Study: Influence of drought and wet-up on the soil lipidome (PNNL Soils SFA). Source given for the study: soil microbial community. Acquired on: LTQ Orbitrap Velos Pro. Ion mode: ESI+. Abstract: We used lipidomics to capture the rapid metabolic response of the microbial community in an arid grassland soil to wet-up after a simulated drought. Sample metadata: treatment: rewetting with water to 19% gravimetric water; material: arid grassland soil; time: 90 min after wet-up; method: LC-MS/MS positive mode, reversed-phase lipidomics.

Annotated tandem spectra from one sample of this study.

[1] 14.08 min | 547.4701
93.0694 = 923 [C7H9+] / 95.0850 = 4041 [C7H11+] / 97.1006 = 2156 [C7H13+] / 107.0851 = 1019 [C8H11+] / 109.1007 = 2352 [C8H13+] / 111.1163 = 1042 [C8H15+] / 121.1008 = 3425 [C9H13+] / 123.1165 = 2050 [C9H15+] / 135.1165 = 3574 [C10H15+] / 137.1321 = 1763 [C10H17+] / 149.1321 = 1997 [C11H17+] / 151.1475 = 455 [C11H19+] / 153.1268 = 364 [C10H17O+] / 163.1475 = 898 [C12H19+] / 177.1635 = 469 [C13H21+] / 219.2102 = 1698 [C16H27+] / 237.2208 = 4016 [C16H29O+] / 547.4709 = 10000 [C35H63O4+ (precursor)]
What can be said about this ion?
The ion is C35H63O4+. Class: Glycerolipids. (p = 0.97)

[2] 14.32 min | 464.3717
95.0848 = 1232 [C7H11+] / 96.0883 = 655 / 102.9136 = 462 / 109.1007 = 941 [C8H13+] / 111.1149 = 525 / 123.1163 = 626 [C9H15+] / 149.0227 = 10000 [C8H5O3+] / 166.9374 = 537 / 172.8822 = 578 / 175.9852 = 500 / 189.1664 = 477 / 330.2058 = 539 / 344.2128 = 541 / 393.8236 = 482 / 447.9352 = 526
What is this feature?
The ion is C28H50NO4+. Class: Benzene and substituted derivatives. (p = 0.93)

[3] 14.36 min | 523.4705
95.0849 = 3694 [C7H11+] / 97.1006 = 1549 [C7H13+] / 109.1007 = 2537 [C8H13+] / 111.1163 = 1536 [C8H15+] / 123.1164 = 1699 [C9H15+] / 125.1320 = 560 [C9H17+] / 137.1321 = 1168 [C10H17+] / 151.1476 = 850 [C11H19+] / 207.2103 = 546 [C15H27+] / 225.2208 = 566 [C15H29O+] / 523.4709 = 10000 [C33H63O4+ (precursor)]
Best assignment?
The ion is C33H63O4+. Class: Glycerolipids. (p = 0.96)

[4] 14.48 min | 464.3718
95.0848 = 1392 [C7H11+] / 97.1004 = 498 [C7H13+] / 97.9491 = 401 / 109.1008 = 688 [C8H13+] / 127.9893 = 1492 / 135.1163 = 550 [C10H15+] / 140.0144 = 406 / 149.0228 = 10000 [C8H5O3+] / 161.1233 = 402 / 162.1302 = 421 / 182.1526 = 531 [C11H20NO+] / 270.2819 = 457 / 428.4212 = 439 / 429.3934 = 470 / 436.4487 = 576
Annotation?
The ion is C28H50NO4+. Class: Benzene and substituted derivatives. (p = 0.92)

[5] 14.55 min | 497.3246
239.0908 = 1179 [C12H15O5+] / 265.1061 = 557 [C14H17O5+] / 293.1376 = 1389 [C16H21O5+] / 373.1999 = 1251 [C22H29O5+] / 441.2624 = 10000 [C27H37O5+ loss of C4H8] / 497.3247 = 4382 [C31H45O5+ (precursor)]
Identity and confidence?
Formula only (level 4): ion C31H45O5+; adduct uncertain.

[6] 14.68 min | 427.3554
95.0849 = 480 [C7H11+] / 107.0851 = 217 [C8H11+] / 109.1007 = 387 [C8H13+] / 121.1007 = 277 [C9H13+] / 123.1164 = 285 [C9H15+] / 135.1165 = 683 [C10H15+] / 137.0594 = 1517 [C8H9O2+] / 149.1320 = 403 [C11H17+] / 163.1477 = 575 [C12H19+] / 165.0905 = 233 [C10H13O2+] / 173.0957 = 482 [C12H13O+] / 177.1633 = 413 [C13H21+] / 191.1062 = 434 [C12H15O2+] / 269.1893 = 275 [C19H25O+] / 275.2726 = 1261 [C20H35+] / 303.2672 = 927 [C21H35O+] / 409.3451 = 786 [C29H45O+ loss of H2O] / 427.3555 = 10000 [C29H47O2+ (precursor)]
What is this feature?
The ion is C29H47O2+. Class: Steroids and steroid derivatives. (p = 0.99)

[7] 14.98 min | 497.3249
203.1789 = 2451 [C15H23+] / 215.1787 = 560 [C16H23+] / 239.0908 = 4387 [C12H15O5+] / 291.1216 = 864 [C16H19O5+] / 293.1376 = 2068 [C16H21O5+] / 373.2000 = 1500 [C22H29O5+] / 385.1998 = 778 [C23H29O5+] / 441.2623 = 10000 [C27H37O5+ loss of C4H8] / 497.3245 = 8452 [C31H45O5+ (precursor)]
Which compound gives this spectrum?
Precursor ion composition C31H45O5+; no structure assigned.

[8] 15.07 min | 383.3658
95.0849 = 988 [C7H11+] / 109.1007 = 1226 [C8H13+] / 121.1007 = 674 [C9H13+] / 123.1164 = 764 [C9H15+] / 135.1164 = 1899 [C10H15+] / 147.1164 = 2365 [C11H15+] / 149.1319 = 1010 [C11H17+] / 161.1319 = 2322 [C12H17+] / 163.1475 = 605 [C12H19+] / 175.1475 = 1119 [C13H19+] / 189.1631 = 864 [C14H21+] / 203.1788 = 758 [C15H23+] / 215.1788 = 914 [C16H23+] / 243.2098 = 873 [C18H27+] / 247.2414 = 497 [C18H31+] / 257.2256 = 718 [C19H29+] / 273.2566 = 836 [C20H33+] / 383.3655 = 10000 [C28H47+ (precursor)]
What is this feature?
The ion is C28H47+. Class: Steroids and steroid derivatives. (p = 1.00).
Possible structures (probability): Campesterol, CC(C)C(C)CCC(C)C1CCC2C3CC=C4CC(O)CCC4(C)C3CCC12C as [M+H-H2O]+, p=26% | 6alpha-hydroxycampestanol, CC(C)C(C)CCC(C)C1CCC2C3CC(O)C4CC(O)CCC4(C)C3CCC12C as [M+H-2H2O]+, p=4% | something else, p=70%

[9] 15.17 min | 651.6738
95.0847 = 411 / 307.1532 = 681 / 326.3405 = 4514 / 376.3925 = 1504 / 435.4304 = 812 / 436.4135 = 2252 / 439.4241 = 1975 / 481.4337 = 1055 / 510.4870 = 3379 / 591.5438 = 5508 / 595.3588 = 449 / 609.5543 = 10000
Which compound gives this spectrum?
Unassigned.

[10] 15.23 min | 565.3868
95.0849 = 1094 [C7H11+] / 109.1008 = 1222 [C8H13+] / 147.1161 = 1382 [C11H15+] / 203.1788 = 2267 [C15H23+] / 221.0802 = 10000 [C12H13O4+] / 239.0904 = 3132 [C12H15O5+] / 289.1419 = 1257 [C17H21O4+] / 291.1579 = 3540 [C17H23O4+] / 293.1374 = 4426 [C16H21O5+] / 305.1378 = 2803 [C17H21O5+] / 307.1521 = 1505 [C17H23O5+] / 343.1882 = 1057 [C21H27O4+] / 361.1999 = 1530 [C21H29O5+] / 363.2158 = 1373 [C21H31O5+] / 373.1993 = 1512 [C22H29O5+] / 425.2681 = 1178 [C27H37O4+] / 441.2626 = 4067 [C27H37O5+] / 497.3265 = 1114 [C31H45O5+ loss of C5H8]
Identity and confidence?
Tentative composition C36H53O5+. (p = 0.81)

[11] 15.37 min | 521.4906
95.0849 = 4421 [C7H11+] / 97.1005 = 5054 [C7H13+] / 109.1007 = 3933 [C8H13+] / 111.1163 = 3184 [C8H15+] / 121.1006 = 3135 [C9H13+] / 123.1165 = 2532 [C9H15+] / 125.0956 = 2871 [C8H13O+] / 135.1164 = 4387 [C10H15+] / 139.1113 = 4258 [C9H15O+] / 149.1320 = 4312 [C11H17+] / 153.1269 = 3828 [C10H17O+] / 163.1476 = 3389 [C12H19+] / 167.1424 = 2903 [C11H19O+] / 177.1633 = 2871 [C13H21+] / 181.1581 = 2297 [C12H21O+] / 191.1789 = 2332 [C14H23+] / 205.1946 = 2162 [C15H25+] / 521.4913 = 10000 [C34H65O3+ (precursor)]
What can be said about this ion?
The ion is C34H65O3+. Another ion of the same compound would help confirm this. (p = 0.90)

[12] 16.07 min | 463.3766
97.1006 = 439 [C7H13+] / 137.0594 = 674 [C8H9O2+] / 139.0750 = 1635 [C8H11O2+] / 165.0542 = 587 [C9H9O3+] / 167.0698 = 540 [C9H11O3+] / 177.0905 = 4124 [C11H13O2+] / 179.0698 = 681 [C10H11O3+] / 193.0854 = 540 [C11H13O3+] / 399.3612 = 651 [C28H47O+ loss of CH2O2 + H2O] / 403.3559 = 1010 [C27H47O2+ loss of C2H4O2] / 417.3715 = 945 [C28H49O2+ loss of CH2O2] / 427.3561 = 697 [C29H47O2+ loss of 2 H2O] / 445.3665 = 10000 [C29H49O3+ loss of H2O] / 463.3779 = 1458 [C29H51O4+ (precursor)]
Identity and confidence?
Ion C29H51O4+, likely [M+H]+ of C29H50O4; structure open. (p = 0.86).
Possible structures for C29H50O4 [M+H]+ (probability): CC1=C(C)C(=O)C2(CCC(C)(O)CCCC(C)CCCC(C)CCCC(C)C)OC2(C)C1=O, p=12% | Alpha-Tocospiro A, CC(=O)C1(O)C(C)=C(C)C(=O)C12CCC(C)(CCCC(C)CCCC(C)CCCC(C)C)O2, p=11% | CC1=C(CCC(C)(O)CCCC(C)CCCC(C)CCCC(C)C)C(=O)C2(C)OC2(C)C1=O, p=11% | CC(=O)C12OC(C)(CCCC(C)CCCC(C)CCCC(C)C)CCC1(O)C(=O)C(C)=C2C, p=5% | CC1=C2CCC(C)(CCCC(C)CCCC(C)CCCC(C)C)OC23OC3(C)C(C)(O)C1=O, p=3% | something else, p=58%

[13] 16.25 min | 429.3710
149.0957 = 637 [C10H13O+] / 163.1115 = 1879 [C11H15O+] / 165.0906 = 10000 [C10H13O2+] / 175.1113 = 583 [C12H15O+] / 177.0907 = 877 [C11H13O2+] / 191.1062 = 1026 [C12H15O2+] / 205.1219 = 1448 [C13H17O2+] / 219.1374 = 1185 [C14H19O2+] / 233.1532 = 645 [C15H21O2+] / 247.1688 = 403 [C16H23O2+] / 289.2154 = 472 [C19H29O2+] / 303.2314 = 486 [C20H31O2+] / 401.3404 = 662 [C27H45O2+ loss of C2H4] / 411.3611 = 450 [C29H47O+ loss of H2O] / 429.3718 = 5786 [C29H49O2+ (precursor)]
What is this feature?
The ion is C29H49O2+. Class: Prenol lipids. (p = 0.98)

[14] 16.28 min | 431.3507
95.0850 = 422 [C7H11+] / 151.0750 = 1281 [C9H11O2+] / 165.0542 = 657 [C9H9O3+] / 165.0906 = 1032 [C10H13O2+] / 167.0698 = 10000 [C9H11O3+] / 177.0905 = 612 [C11H13O2+] / 179.0699 = 752 [C10H11O3+] / 181.0854 = 593 [C10H13O3+] / 189.0906 = 521 [C12H13O2+] / 193.0854 = 1411 [C11H13O3+] / 203.1061 = 711 [C13H15O2+] / 207.1010 = 2054 [C12H15O3+] / 217.1217 = 652 [C14H17O2+] / 221.1166 = 1124 [C13H17O3+] / 235.1321 = 713 [C14H19O3+] / 413.3399 = 709 [C28H45O2+ loss of H2O] / 431.3495 = 4202 [C28H47O3+ (precursor)]
What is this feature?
The ion is C28H47O3+. (p = 0.99)

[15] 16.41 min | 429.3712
149.0957 = 412 [C10H13O+] / 163.1114 = 1646 [C11H15O+] / 165.0906 = 8613 [C10H13O2+] / 175.1113 = 416 [C12H15O+] / 177.0907 = 552 [C11H13O2+] / 191.1062 = 764 [C12H15O2+] / 205.1220 = 1130 [C13H17O2+] / 219.1374 = 930 [C14H19O2+] / 233.1532 = 591 [C15H21O2+] / 275.1999 = 355 [C18H27O2+] / 289.2155 = 486 [C19H29O2+] / 303.2312 = 484 [C20H31O2+] / 401.3405 = 646 [C27H45O2+ loss of C2H4] / 411.3611 = 534 [C29H47O+ loss of H2O] / 429.3718 = 10000 [C29H49O2+ (precursor)]
What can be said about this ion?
The ion is C29H49O2+. Class: Prenol lipids. (p = 0.95)

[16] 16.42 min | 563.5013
93.0694 = 482 [C7H9+] / 95.0850 = 5220 [C7H11+] / 97.1006 = 2744 [C7H13+] / 107.0850 = 677 [C8H11+] / 109.1007 = 3921 [C8H13+] / 111.1163 = 1617 [C8H15+] / 121.1007 = 2177 [C9H13+] / 123.1164 = 2469 [C9H15+] / 125.0956 = 423 [C8H13O+] / 135.1164 = 2218 [C10H15+] / 137.1322 = 1461 [C10H17+] / 149.1321 = 1111 [C11H17+] / 151.1477 = 755 [C11H19+] / 163.1476 = 484 [C12H19+] / 219.2099 = 408 [C16H27+] / 237.2207 = 879 [C16H29O+] / 265.2517 = 928 [C18H33O+] / 563.5001 = 10000 [C36H67O4+ (precursor)]
What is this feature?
The ion is C36H67O4+. Class: Glycerolipids. (p = 0.99)

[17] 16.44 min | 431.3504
151.0750 = 1213 [C9H11O2+] / 165.0541 = 631 [C9H9O3+] / 165.0906 = 681 [C10H13O2+] / 167.0698 = 10000 [C9H11O3+] / 177.0906 = 558 [C11H13O2+] / 179.0697 = 782 [C10H11O3+] / 181.0855 = 558 [C10H13O3+] / 189.0906 = 478 [C12H13O2+] / 193.0853 = 1494 [C11H13O3+] / 203.1060 = 735 [C13H15O2+] / 207.1010 = 2025 [C12H15O3+] / 217.1216 = 583 [C14H17O2+] / 221.1165 = 1128 [C13H17O3+] / 235.1322 = 609 [C14H19O3+] / 413.3400 = 801 [C28H45O2+ loss of H2O] / 431.3503 = 4187 [C28H47O3+ (precursor)]
Identity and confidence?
The ion is C28H47O3+. (p = 0.99)

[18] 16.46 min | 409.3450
95.0850 = 2104 [C7H11+] / 97.1006 = 1512 [C7H13+] / 109.1007 = 2266 [C8H13+] / 111.1163 = 818 [C8H15+] / 121.0644 = 9555 [C8H9O+] / 121.1004 = 1057 [C9H13+] / 123.1164 = 1439 [C9H15+] / 135.0801 = 1128 [C9H11O+] / 135.1165 = 3189 [C10H15+] / 137.1321 = 928 [C10H17+] / 147.0800 = 1499 [C10H11O+] / 149.1321 = 1509 [C11H17+] / 163.1477 = 1640 [C12H19+] / 173.0957 = 1172 [C12H13O+] / 177.1633 = 1467 [C13H21+] / 269.1895 = 1185 [C19H25O+] / 275.2726 = 1770 [C20H35+] / 409.3449 = 10000 [C29H45O+ (precursor)]
Identity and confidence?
The ion is C29H45O+. Class: Steroids and steroid derivatives. (p = 0.98)

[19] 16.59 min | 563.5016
93.0693 = 413 [C7H9+] / 95.0849 = 3721 [C7H11+] / 97.1006 = 2227 [C7H13+] / 107.0850 = 490 [C8H11+] / 109.1007 = 2959 [C8H13+] / 111.1163 = 1106 [C8H15+] / 121.1007 = 1738 [C9H13+] / 123.1164 = 2013 [C9H15+] / 135.1164 = 1610 [C10H15+] / 137.1320 = 1037 [C10H17+] / 149.1322 = 854 [C11H17+] / 151.1476 = 590 [C11H19+] / 163.1474 = 353 [C12H19+] / 219.2104 = 541 [C16H27+] / 237.2206 = 1091 [C16H29O+] / 251.2362 = 386 [C17H31O+] / 489.4279 = 365 [C32H57O3+ loss of C4H10O] / 563.5017 = 10000 [C36H67O4+ (precursor)]
What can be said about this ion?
The ion is C36H67O4+. Class: Glycerolipids. (p = 0.99)

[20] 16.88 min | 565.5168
95.0849 = 10000 [C7H11+] / 97.1006 = 3845 [C7H13+] / 99.0799 = 2338 [C6H11O+] / 109.1007 = 8091 [C8H13+] / 111.1163 = 2378 [C8H15+] / 121.1007 = 3411 [C9H13+] / 123.1164 = 5186 [C9H15+] / 135.1164 = 4009 [C10H15+] / 137.1321 = 3303 [C10H17+] / 149.1320 = 3215 [C11H17+] / 151.1477 = 1652 [C11H19+] / 163.1476 = 1553 [C12H19+] / 459.4182 = 1277 / 483.4920 = 1218 [C35H63+ loss of CH6O4] / 505.4966 = 1779 [C34H65O2+ loss of C2H4O2] / 511.4857 = 4153 [C36H63O+ loss of 3 H2O] / 529.4965 = 8618 [C36H65O2+ loss of 2 H2O] / 547.5068 = 1515 [C36H67O3+ loss of H2O]
What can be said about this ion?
The ion is C36H69O4+. Class: Fatty Acyls. (p = 1.00)

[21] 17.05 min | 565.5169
95.0849 = 10000 [C7H11+] / 97.1006 = 4019 [C7H13+] / 99.0798 = 2114 [C6H11O+] / 109.1007 = 8325 [C8H13+] / 111.1163 = 2402 [C8H15+] / 121.1006 = 3201 [C9H13+] / 123.1163 = 5684 [C9H15+] / 135.1164 = 4243 [C10H15+] / 137.1321 = 3020 [C10H17+] / 149.1319 = 2827 [C11H17+] / 151.1475 = 1628 [C11H19+] / 163.1476 = 1671 [C12H19+] / 459.4177 = 1292 / 505.4969 = 1538 [C34H65O2+ loss of C2H4O2] / 511.4856 = 3789 [C36H63O+ loss of 3 H2O] / 529.4965 = 7646 [C36H65O2+ loss of 2 H2O] / 547.5076 = 1467 [C36H67O3+ loss of H2O] / 565.5151 = 1433 [C36H69O4+ (precursor)]
What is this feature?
The ion is C36H69O4+. Class: Fatty Acyls. (p = 1.00)

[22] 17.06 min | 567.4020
95.0849 = 3469 [C7H11+] / 97.1006 = 1603 [C7H13+] / 109.1008 = 2812 [C8H13+] / 123.1163 = 2120 [C9H15+] / 135.1164 = 1939 [C10H15+] / 149.1325 = 1253 [C11H17+] / 223.0956 = 8529 [C12H15O4+] / 239.0907 = 10000 [C12H15O5+] / 289.1424 = 2682 [C17H21O4+] / 291.1219 = 7121 [C16H19O5+] / 295.1536 = 7089 [C16H23O5+] / 307.1527 = 2372 [C17H23O5+] / 345.2052 = 3738 [C21H29O4+] / 363.2161 = 3919 [C21H31O5+] / 499.3436 = 1466 / 531.5023 = 2752 / 549.4297 = 1405 / 567.3958 = 6354 [C36H55O5+ (precursor)]
Annotation?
Ion C36H55O5+, likely [M+H]+ of C36H54O5; structure open. Class: Prenol lipids. (p = 0.92)

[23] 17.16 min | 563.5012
93.0693 = 970 [C7H9+] / 95.0850 = 8081 [C7H11+] / 97.1006 = 3918 [C7H13+] / 107.0850 = 1277 [C8H11+] / 109.1007 = 5508 [C8H13+] / 111.1164 = 1892 [C8H15+] / 121.1008 = 3235 [C9H13+] / 123.1164 = 2996 [C9H15+] / 135.1164 = 3608 [C10H15+] / 137.1321 = 1794 [C10H17+] / 149.1321 = 2216 [C11H17+] / 151.1477 = 1116 [C11H19+] / 163.1476 = 1186 [C12H19+] / 165.1633 = 595 [C12H21+] / 233.2257 = 1364 [C17H29+] / 239.2369 = 1329 [C16H31O+] / 251.2363 = 1510 [C17H31O+] / 563.5027 = 10000 [C36H67O4+ (precursor)]
What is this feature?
The ion is C36H67O4+. Class: Glycerolipids. (p = 0.99)

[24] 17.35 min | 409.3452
95.0849 = 2515 [C7H11+] / 97.1006 = 2170 [C7H13+] / 109.1007 = 2456 [C8H13+] / 121.0643 = 10000 [C8H9O+] / 121.1004 = 1014 [C9H13+] / 123.1164 = 1375 [C9H15+] / 135.0801 = 1259 [C9H11O+] / 135.1164 = 2803 [C10H15+] / 137.1321 = 790 [C10H17+] / 147.0800 = 1230 [C10H11O+] / 149.1320 = 1725 [C11H17+] / 161.0957 = 695 [C11H13O+] / 163.1476 = 1159 [C12H19+] / 173.0957 = 941 [C12H13O+] / 177.1634 = 773 [C13H21+] / 269.1898 = 802 [C19H25O+] / 275.2726 = 1033 [C20H35+] / 409.3449 = 8174 [C29H45O+ (precursor)]
Best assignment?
The ion is C29H45O+. Class: Steroids and steroid derivatives. (p = 0.98)

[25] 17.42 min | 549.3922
109.1006 = 442 [C8H13+] / 135.1163 = 611 [C10H15+] / 235.0957 = 948 [C13H15O4+] / 285.1475 = 880 [C18H21O3+] / 289.1425 = 426 [C17H21O4+] / 291.1580 = 2510 [C17H23O4+] / 341.2101 = 2307 [C22H29O3+] / 357.2048 = 10000 [C22H29O4+] / 407.2561 = 429 [C27H35O3+] / 411.2521 = 435 [C26H35O4+] / 413.2669 = 792 [C26H37O4+] / 425.2672 = 1715 [C27H37O4+] / 481.3301 = 1210 [C31H45O4+ loss of C5H8] / 549.3863 = 650 [C36H53O4+ (precursor)]
Annotation?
Tentative composition C36H53O4+. Class: Prenol lipids. (p = 0.79)

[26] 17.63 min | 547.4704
93.0694 = 1000 [C7H9+] / 95.0850 = 3743 [C7H11+] / 97.1007 = 2391 [C7H13+] / 107.0851 = 1198 [C8H11+] / 109.1008 = 2347 [C8H13+] / 111.1164 = 1357 [C8H15+] / 121.1008 = 3735 [C9H13+] / 123.1165 = 1930 [C9H15+] / 135.1165 = 4080 [C10H15+] / 137.1322 = 1748 [C10H17+] / 149.1321 = 2098 [C11H17+] / 151.1476 = 453 [C11H19+] / 153.1273 = 383 [C10H17O+] / 163.1478 = 749 [C12H19+] / 177.1629 = 352 [C13H21+] / 219.2102 = 1743 [C16H27+] / 237.2207 = 4312 [C16H29O+] / 547.4700 = 10000 [C35H63O4+ (precursor)]
Annotation?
The ion is C35H63O4+. Class: Glycerolipids. (p = 0.97)

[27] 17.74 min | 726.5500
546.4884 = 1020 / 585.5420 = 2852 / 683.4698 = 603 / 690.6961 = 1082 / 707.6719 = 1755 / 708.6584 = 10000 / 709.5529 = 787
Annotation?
No annotation.

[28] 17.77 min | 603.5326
93.0693 = 622 [C7H9+] / 95.0850 = 4548 [C7H11+] / 97.1006 = 2429 [C7H13+] / 107.0851 = 741 [C8H11+] / 109.1007 = 3171 [C8H13+] / 111.1163 = 1182 [C8H15+] / 113.0957 = 419 [C7H13O+] / 121.1007 = 2238 [C9H13+] / 123.1164 = 1362 [C9H15+] / 135.1164 = 2406 [C10H15+] / 137.1322 = 546 [C10H17+] / 149.1320 = 1517 [C11H17+] / 151.1477 = 728 [C11H19+] / 163.1477 = 852 [C12H19+] / 165.1634 = 583 [C12H21+] / 247.2414 = 1257 [C18H31+] / 265.2517 = 3982 [C18H33O+] / 603.5325 = 10000 [C39H71O4+ (precursor)]
Best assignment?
Ion C39H71O4+, likely [M+H-H2O]+ of C39H72O5; structure open. Class: Glycerolipids. (p = 0.96)

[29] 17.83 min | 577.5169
93.0693 = 362 [C7H9+] / 95.0849 = 3684 [C7H11+] / 97.1006 = 1680 [C7H13+] / 107.0850 = 446 [C8H11+] / 109.1007 = 2568 [C8H13+] / 111.1163 = 966 [C8H15+] / 121.1007 = 1497 [C9H13+] / 123.1164 = 1442 [C9H15+] / 135.1164 = 1475 [C10H15+] / 137.1321 = 768 [C10H17+] / 149.1320 = 806 [C11H17+] / 151.1475 = 443 [C11H19+] / 163.1477 = 341 [C12H19+] / 239.2362 = 977 [C16H31O+] / 247.2411 = 684 [C18H31+] / 265.2516 = 1454 [C18H33O+] / 313.1059 = 470 / 577.5168 = 10000 [C37H69O4+ (precursor)]
Annotation?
The ion is C37H69O4+. Class: Glycerolipids. (p = 1.00)
